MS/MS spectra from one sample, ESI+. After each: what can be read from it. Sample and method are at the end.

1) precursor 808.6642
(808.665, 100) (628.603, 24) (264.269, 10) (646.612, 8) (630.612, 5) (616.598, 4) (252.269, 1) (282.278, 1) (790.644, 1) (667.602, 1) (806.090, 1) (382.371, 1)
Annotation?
Peaks explained: 646.612 C42H80NO3+, 628.603 C42H78NO2+, 264.269 C18H34N+. Lipid: HexCer 18:1;O2/24:2 (C48H89NO8, [M+H]+). Observed at 7.8 min.

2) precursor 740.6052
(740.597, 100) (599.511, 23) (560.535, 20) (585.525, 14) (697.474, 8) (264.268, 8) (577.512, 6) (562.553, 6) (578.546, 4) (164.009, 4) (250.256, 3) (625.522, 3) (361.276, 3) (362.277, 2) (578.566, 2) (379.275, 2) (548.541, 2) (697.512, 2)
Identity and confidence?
Main product ions: 562.553 C37H72NO2+, 264.268 C18H34N+. [M+H]+ of HexCer 18:1;O2/19:1, C43H81NO8 (rule-based lipid annotation). Double-bond positions are not determined. Observed at 7.0 min.

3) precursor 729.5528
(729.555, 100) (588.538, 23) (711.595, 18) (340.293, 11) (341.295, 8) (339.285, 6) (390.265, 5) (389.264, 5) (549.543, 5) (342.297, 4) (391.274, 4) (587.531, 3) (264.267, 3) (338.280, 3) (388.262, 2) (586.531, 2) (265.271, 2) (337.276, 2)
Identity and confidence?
Composition C40H78N2O7P+; not identified further. Another ion of the same compound would help confirm this. (p = 0.94). Observed at 7.0 min.

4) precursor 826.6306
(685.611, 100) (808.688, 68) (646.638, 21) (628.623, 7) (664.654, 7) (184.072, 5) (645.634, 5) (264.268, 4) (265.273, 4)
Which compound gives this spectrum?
Fragments: 685.611 C45H81O4+, 628.623 C39H82NO4+, 184.072 C5H15NO4P+. Composition C47H89NO8P+; not identified further. (p = 0.91). Observed at 8.2 min.

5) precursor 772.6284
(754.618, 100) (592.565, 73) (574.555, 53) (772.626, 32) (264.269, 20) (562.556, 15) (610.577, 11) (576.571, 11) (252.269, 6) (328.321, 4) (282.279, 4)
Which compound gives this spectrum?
Assigned ions: 754.618 C44H84NO8+, 592.565 C38H74NO3+, 574.555 C38H72NO2+, 264.269 C18H34N+. Composition C44H86NO9+; not identified further. (p = 1.00). Observed at 7.2 min.

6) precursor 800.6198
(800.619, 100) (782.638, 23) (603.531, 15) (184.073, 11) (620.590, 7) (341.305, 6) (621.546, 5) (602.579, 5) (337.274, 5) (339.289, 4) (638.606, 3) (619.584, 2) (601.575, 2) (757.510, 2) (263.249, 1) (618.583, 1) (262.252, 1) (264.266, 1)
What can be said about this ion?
Fragment formulas: 621.546 C39H73O5+, 603.531 C39H71O4+, 341.305 C21H41O3+. Lipid: MGDG 36:2 (C45H82O10, [M+NH4]+). Observed at 7.3 min.

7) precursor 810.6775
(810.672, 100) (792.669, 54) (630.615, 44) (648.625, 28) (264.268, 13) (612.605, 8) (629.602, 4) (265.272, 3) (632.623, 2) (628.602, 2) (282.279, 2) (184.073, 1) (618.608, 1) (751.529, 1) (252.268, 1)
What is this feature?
Tentative: HexCer 18:1;O2/24:1 (C48H91NO8, [M+H]+). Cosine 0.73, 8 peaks. Observed at 7.8 min.

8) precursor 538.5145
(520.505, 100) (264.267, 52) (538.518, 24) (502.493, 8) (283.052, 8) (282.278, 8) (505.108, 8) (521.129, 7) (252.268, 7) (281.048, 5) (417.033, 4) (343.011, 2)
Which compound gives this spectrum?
Fragments: 520.505 C34H66NO2+, 282.278 C18H36NO+, 264.267 C18H34N+, 252.268 C17H34N+. Tentative: Cer 18:1;O2/16:0 (C34H67NO3, [M+H]+). Double-bond positions are not determined. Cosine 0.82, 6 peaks. Observed at 6.9 min.

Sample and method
Organism or sample type: Mus musculus
Material: sciatic nerve
Time: 24 weeks of age
Strain: C57BL/6
Treatment: control diet
Project: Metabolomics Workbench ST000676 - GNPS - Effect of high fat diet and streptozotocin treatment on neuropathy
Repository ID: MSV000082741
